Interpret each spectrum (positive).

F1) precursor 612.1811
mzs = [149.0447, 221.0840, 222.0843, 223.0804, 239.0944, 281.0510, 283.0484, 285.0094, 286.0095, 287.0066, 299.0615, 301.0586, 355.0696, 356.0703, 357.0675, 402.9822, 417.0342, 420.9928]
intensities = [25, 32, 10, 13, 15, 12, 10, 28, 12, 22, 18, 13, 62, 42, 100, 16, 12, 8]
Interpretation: Unassigned. tR 3436 s.

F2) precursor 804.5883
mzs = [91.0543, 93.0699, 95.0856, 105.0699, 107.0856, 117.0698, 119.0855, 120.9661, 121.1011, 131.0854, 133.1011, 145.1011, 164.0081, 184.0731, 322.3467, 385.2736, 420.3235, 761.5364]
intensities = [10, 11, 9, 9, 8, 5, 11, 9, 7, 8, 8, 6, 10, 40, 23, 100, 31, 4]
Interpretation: Composition C47H83NO7P+; not identified further. Likely class: Glycerophospholipids. Estimated probability 1.00. tR 3578 s.
Annotated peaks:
- 91.0543 C7H7+
- 93.0699 C7H9+
- 95.0856 C7H11+
- 105.0699 C8H9+
- 107.0856 C8H11+
- 117.0698 C9H9+
- 119.0855 C9H11+
- 121.1011 C9H13+
- 131.0854 C10H11+
- 133.1011 C10H13+
- 145.1011 C11H13+
- 184.0731 C5H15NO4P+
- 322.3467 C22H44N+
- 385.2736 C25H37O3+
- 420.3235 C22H47NO4P+

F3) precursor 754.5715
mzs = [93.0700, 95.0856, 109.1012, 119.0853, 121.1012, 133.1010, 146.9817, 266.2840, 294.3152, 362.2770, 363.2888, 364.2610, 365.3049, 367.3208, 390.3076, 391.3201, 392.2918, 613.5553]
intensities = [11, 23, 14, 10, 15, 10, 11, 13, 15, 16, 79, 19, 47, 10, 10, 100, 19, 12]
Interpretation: Lipid PE O-38:4 (C43H80NO7P, [M+H]+); chains and positions are not fixed. Estimated probability 0.95. tR 3508 s.
Annotated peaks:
- 93.0700 C7H9+
- 95.0856 C7H11+
- 109.1012 C8H13+
- 119.0853 C9H11+
- 121.1012 C9H13+
- 133.1010 C10H13+
- 266.2840 C18H36N+
- 294.3152 C20H40N+
- 363.2888 C23H39O3+
- 364.2610 C18H39NO4P+
- 365.3049 C23H41O3+
- 367.3208 C23H43O3+
- 391.3201 C25H43O3+
- 392.2918 C20H43NO4P+
- 613.5553 C41H73O3+

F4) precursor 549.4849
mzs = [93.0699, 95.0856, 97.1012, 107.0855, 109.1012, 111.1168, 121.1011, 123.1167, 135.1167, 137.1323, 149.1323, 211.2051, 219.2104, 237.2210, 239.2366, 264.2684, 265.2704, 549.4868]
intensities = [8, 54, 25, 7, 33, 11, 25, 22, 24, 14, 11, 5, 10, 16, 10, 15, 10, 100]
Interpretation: Likely formula C35H66O5 ([M+H-H2O]+, ion C35H65O4+). Likely class: Glycerolipids. Estimated probability 0.91. tR 3448 s.
Annotated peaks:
- 93.0699 C7H9+
- 95.0856 C7H11+
- 97.1012 C7H13+
- 107.0855 C8H11+
- 109.1012 C8H13+
- 111.1168 C8H15+
- 121.1011 C9H13+
- 123.1167 C9H15+
- 135.1167 C10H15+
- 137.1323 C10H17+
- 149.1323 C11H17+
- 211.2051 C14H27O+
- 219.2104 C16H27+
- 237.2210 C16H29O+
- 239.2366 C16H31O+
- 549.4868 C35H65O4+ (precursor)

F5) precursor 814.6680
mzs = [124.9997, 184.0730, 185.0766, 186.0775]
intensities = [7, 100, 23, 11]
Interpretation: Level 4: C47H93NO7P+. tR 3546 s.
Annotated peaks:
- 124.9997 C2H6O4P+
- 184.0730 C5H15NO4P+

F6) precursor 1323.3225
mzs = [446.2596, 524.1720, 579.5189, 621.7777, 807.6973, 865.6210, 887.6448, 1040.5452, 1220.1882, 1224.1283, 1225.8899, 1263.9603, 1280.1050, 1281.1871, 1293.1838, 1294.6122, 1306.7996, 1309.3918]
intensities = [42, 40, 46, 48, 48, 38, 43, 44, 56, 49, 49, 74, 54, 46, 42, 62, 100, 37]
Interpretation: Not annotated. tR 3556 s.

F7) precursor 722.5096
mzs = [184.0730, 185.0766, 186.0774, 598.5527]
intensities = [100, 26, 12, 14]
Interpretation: Composition C41H73NO7P+; not identified further. Likely class: Glycerophospholipids. Estimated probability 0.99. tR 3505 s.
Annotated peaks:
- 184.0730 C5H15NO4P+
- 598.5527 C40H72NO2+

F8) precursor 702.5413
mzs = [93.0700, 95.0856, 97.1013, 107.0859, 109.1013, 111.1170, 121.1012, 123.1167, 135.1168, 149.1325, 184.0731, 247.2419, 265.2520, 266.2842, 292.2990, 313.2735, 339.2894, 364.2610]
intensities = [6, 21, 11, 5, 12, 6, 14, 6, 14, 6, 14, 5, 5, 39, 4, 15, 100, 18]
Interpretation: Likely formula C39H76NO7P ([M+H]+, ion C39H77NO7P+). Estimated probability 0.95. tR 3550 s.
Annotated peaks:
- 93.0700 C7H9+
- 95.0856 C7H11+
- 97.1013 C7H13+
- 107.0859 C8H11+
- 109.1013 C8H13+
- 111.1170 C8H15+
- 121.1012 C9H13+
- 123.1167 C9H15+
- 135.1168 C10H15+
- 149.1325 C11H17+
- 184.0731 C5H15NO4P+
- 247.2419 C18H31+
- 265.2520 C18H33O+
- 266.2842 C18H36N+
- 292.2990 C20H38N+
- 313.2735 C19H37O3+
- 339.2894 C21H39O3+
- 364.2610 C18H39NO4P+

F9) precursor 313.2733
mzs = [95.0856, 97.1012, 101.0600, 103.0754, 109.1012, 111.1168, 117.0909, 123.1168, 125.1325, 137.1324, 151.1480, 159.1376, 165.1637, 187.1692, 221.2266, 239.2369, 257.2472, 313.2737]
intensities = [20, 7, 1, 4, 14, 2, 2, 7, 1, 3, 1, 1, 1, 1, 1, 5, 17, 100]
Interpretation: Composition C19H37O3+; not identified further. Likely class: Glycerolipids. Estimated probability 1.00. tR 3579 s.
Annotated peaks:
- 95.0856 C7H11+
- 97.1012 C7H13+
- 103.0754 C5H11O2+
- 109.1012 C8H13+
- 111.1168 C8H15+
- 117.0909 C6H13O2+
- 123.1168 C9H15+
- 125.1325 C9H17+
- 137.1324 C10H17+
- 151.1480 C11H19+
- 187.1692 C11H23O2+
- 221.2266 C16H29+
- 239.2369 C16H31O+
- 257.2472 C16H33O2+
- 313.2737 C19H37O3+ (precursor)

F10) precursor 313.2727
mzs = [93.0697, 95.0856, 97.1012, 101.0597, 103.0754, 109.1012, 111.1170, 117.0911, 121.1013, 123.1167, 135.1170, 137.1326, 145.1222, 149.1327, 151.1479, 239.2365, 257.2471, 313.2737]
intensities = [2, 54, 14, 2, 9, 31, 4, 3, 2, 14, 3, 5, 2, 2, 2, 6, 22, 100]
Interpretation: Composition C19H37O3+; not identified further. Likely class: Glycerolipids. Estimated probability 1.00. tR 3486 s.
Annotated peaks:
- 95.0856 C7H11+
- 97.1012 C7H13+
- 103.0754 C5H11O2+
- 109.1012 C8H13+
- 111.1170 C8H15+
- 117.0911 C6H13O2+
- 123.1167 C9H15+
- 135.1170 C10H15+
- 137.1326 C10H17+
- 151.1479 C11H19+
- 239.2365 C16H31O+
- 257.2471 C16H33O2+
- 313.2737 C19H37O3+ (precursor)

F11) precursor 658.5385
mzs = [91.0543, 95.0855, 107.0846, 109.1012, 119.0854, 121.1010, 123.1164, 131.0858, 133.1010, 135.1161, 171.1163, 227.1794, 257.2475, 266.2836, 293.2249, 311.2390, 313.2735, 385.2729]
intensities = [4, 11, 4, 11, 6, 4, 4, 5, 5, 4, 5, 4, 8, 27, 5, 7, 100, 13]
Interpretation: Composition C41H72NO5+; not identified further. Likely class: Glycerolipids. Estimated probability 1.00. tR 3419 s.
Annotated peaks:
- 91.0543 C7H7+
- 95.0855 C7H11+
- 109.1012 C8H13+
- 119.0854 C9H11+
- 121.1010 C9H13+
- 123.1164 C9H15+
- 131.0858 C10H11+
- 133.1010 C10H13+
- 135.1161 C10H15+
- 171.1163 C13H15+
- 227.1794 C17H23+
- 257.2475 C16H33O2+
- 266.2836 C18H36N+
- 293.2249 C22H29+
- 313.2735 C19H37O3+
- 385.2729 C25H37O3+

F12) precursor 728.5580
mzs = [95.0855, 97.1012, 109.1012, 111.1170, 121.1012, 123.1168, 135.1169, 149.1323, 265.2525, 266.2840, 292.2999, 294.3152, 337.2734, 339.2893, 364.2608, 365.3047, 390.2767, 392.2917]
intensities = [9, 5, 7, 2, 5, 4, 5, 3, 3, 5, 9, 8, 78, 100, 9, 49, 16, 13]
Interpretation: Likely formula C41H78NO7P ([M+H]+, ion C41H79NO7P+). Estimated probability 1.00. tR 3492 s.
Annotated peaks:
- 95.0855 C7H11+
- 97.1012 C7H13+
- 109.1012 C8H13+
- 121.1012 C9H13+
- 135.1169 C10H15+
- 266.2840 C18H36N+
- 292.2999 C20H38N+
- 294.3152 C20H40N+
- 337.2734 C21H37O3+
- 339.2893 C21H39O3+
- 364.2608 C18H39NO4P+
- 365.3047 C23H41O3+
- 390.2767 C20H41NO4P+
- 392.2917 C20H43NO4P+

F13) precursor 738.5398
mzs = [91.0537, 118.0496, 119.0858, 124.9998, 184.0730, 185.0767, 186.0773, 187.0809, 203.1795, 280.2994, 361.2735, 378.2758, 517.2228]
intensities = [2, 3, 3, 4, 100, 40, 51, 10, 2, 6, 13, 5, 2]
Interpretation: Lipid: PC O-34:5 (C42H76NO7P, [M+H]+). Only the total of carbons and double bonds is known. tR 3362 s.
Annotated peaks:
- 184.0730 C5H15NO4P+
- 280.2994 C19H38N+
- 361.2735 C23H37O3+
- 378.2758 C19H41NO4P+

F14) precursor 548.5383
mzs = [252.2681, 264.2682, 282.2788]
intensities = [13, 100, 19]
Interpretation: Head-group and chain ions give ceramide: Cer 18:1;O2/18:0, C36H71NO3, [M+H-H2O]+. Double-bond positions are not determined. tR 3459 s.
Annotated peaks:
- 252.2681 C17H34N+
- 264.2682 C18H34N+
- 282.2788 C18H36NO+

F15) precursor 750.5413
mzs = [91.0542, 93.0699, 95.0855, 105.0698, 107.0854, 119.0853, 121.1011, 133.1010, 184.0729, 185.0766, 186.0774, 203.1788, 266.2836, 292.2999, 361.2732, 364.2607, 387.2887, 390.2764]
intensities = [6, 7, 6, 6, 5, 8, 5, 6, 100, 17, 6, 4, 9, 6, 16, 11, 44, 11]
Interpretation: Composition C43H77NO7P+; not identified further. Likely class: Glycerophospholipids. Estimated probability 0.95. tR 3375 s.
Annotated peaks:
- 91.0542 C7H7+
- 93.0699 C7H9+
- 95.0855 C7H11+
- 105.0698 C8H9+
- 107.0854 C8H11+
- 119.0853 C9H11+
- 121.1011 C9H13+
- 133.1010 C10H13+
- 184.0729 C5H15NO4P+
- 203.1788 C15H23+
- 266.2836 C18H36N+
- 292.2999 C20H38N+
- 361.2732 C23H37O3+
- 364.2607 C18H39NO4P+
- 387.2887 C25H39O3+
- 390.2764 C20H41NO4P+

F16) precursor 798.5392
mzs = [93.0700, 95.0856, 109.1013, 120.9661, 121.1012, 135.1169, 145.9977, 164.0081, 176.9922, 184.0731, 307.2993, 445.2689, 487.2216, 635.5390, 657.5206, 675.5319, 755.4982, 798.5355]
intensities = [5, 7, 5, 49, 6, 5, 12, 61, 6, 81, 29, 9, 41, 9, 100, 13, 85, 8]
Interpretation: Composition C45H78NNaO7P+; not identified further. Estimated probability 0.92. tR 3410 s.
Annotated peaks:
- 93.0700 C7H9+
- 95.0856 C7H11+
- 109.1013 C8H13+
- 121.1012 C9H13+
- 135.1169 C10H15+
- 145.9977 C2H6NNaO3P+
- 164.0081 C2H8NNaO4P+
- 176.9922 C3H7NaO5P+
- 307.2993 C21H39O+
- 445.2689 C21H43NaO6P+
- 487.2216 C25H37NaO6P+
- 657.5206 C43H70NaO3+
- 755.4982 C43H73NaO7P+
- 798.5355 C45H78NNaO7P+ (precursor)

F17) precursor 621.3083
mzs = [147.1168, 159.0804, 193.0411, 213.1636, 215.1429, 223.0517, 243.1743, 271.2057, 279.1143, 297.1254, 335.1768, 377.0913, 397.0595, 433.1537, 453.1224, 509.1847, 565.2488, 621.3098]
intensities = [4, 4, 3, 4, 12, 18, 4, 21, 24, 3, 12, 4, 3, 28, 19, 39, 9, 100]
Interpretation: Likely formula C33H50O7P2 ([M+H]+, ion C33H51O7P2+). Likely class: Benzene and substituted derivatives. Estimated probability 0.96. tR 3364 s.
Chance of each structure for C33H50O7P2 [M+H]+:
- 0.30 CC(C)(C)c1ccc(OP2OCC3(CO2)COP(=O)(Oc2ccc(C(C)(C)C)cc2C(C)(C)C)OC3)c(C(C)(C)C)c1
- 0.04 CC(C)(C)c1ccc(OP2(=O)OCC3(CO2)COP(=O)(c2ccc(C(C)(C)C)cc2C(C)(C)C)OC3)c(C(C)(C)C)c1 (in silico)
- 0.66 not listed
Annotated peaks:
- 147.1168 C11H15+
- 159.0804 C11H11O+
- 213.1636 C16H21+
- 215.1429 C15H19O+
- 223.0517 C11H12O3P+
- 243.1743 C17H23O+
- 271.2057 C19H27O+
- 279.1143 C15H20O3P+
- 297.1254 C15H22O4P+
- 335.1768 C19H28O3P+
- 377.0913 C15H23O7P2+
- 397.0595 C17H19O7P2+
- 433.1537 C19H31O7P2+
- 453.1224 C21H27O7P2+
- 509.1847 C25H35O7P2+
- 565.2488 C29H43O7P2+
- 621.3098 C33H51O7P2+ (precursor)

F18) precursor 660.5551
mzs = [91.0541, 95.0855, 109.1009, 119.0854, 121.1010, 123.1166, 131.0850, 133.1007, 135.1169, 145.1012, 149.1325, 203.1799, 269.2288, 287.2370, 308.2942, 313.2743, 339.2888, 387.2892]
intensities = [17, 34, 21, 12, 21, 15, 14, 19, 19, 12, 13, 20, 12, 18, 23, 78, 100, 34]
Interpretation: Composition C41H74NO5+; not identified further. Estimated probability 1.00. tR 3472 s.
Annotated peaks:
- 91.0541 C7H7+
- 95.0855 C7H11+
- 109.1009 C8H13+
- 119.0854 C9H11+
- 121.1010 C9H13+
- 123.1166 C9H15+
- 131.0850 C10H11+
- 133.1007 C10H13+
- 135.1169 C10H15+
- 145.1012 C11H13+
- 149.1325 C11H17+
- 203.1799 C15H23+
- 287.2370 C20H31O+
- 308.2942 C20H38NO+
- 313.2743 C19H37O3+
- 339.2888 C21H39O3+
- 387.2892 C25H39O3+

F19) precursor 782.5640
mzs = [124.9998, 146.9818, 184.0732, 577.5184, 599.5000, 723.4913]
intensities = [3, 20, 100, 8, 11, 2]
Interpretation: Composition C42H82NNaO8P+; not identified further. Likely class: Glycerophospholipids. Estimated probability 0.97. tR 3470 s.
Annotated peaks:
- 146.9818 C2H5NaO4P+
- 599.5000 C37H68NaO4+

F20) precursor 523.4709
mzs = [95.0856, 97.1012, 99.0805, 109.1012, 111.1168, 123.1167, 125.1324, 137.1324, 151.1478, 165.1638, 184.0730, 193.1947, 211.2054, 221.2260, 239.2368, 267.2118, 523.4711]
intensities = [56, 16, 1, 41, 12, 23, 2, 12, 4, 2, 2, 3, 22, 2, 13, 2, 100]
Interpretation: Composition C33H63O4+; not identified further. Estimated probability 0.96. tR 3420 s.
Annotated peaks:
- 95.0856 C7H11+
- 97.1012 C7H13+
- 109.1012 C8H13+
- 111.1168 C8H15+
- 123.1167 C9H15+
- 137.1324 C10H17+
- 151.1478 C11H19+
- 193.1947 C14H25+
- 211.2054 C14H27O+
- 221.2260 C16H29+
- 239.2368 C16H31O+
- 523.4711 C33H63O4+ (precursor)

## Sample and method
Sample origin: Mus musculus
Acquired on: LTQ Orbitrap Velos Pro
Material: lung
Method: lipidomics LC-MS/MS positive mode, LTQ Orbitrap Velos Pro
Time: 2 days
Study: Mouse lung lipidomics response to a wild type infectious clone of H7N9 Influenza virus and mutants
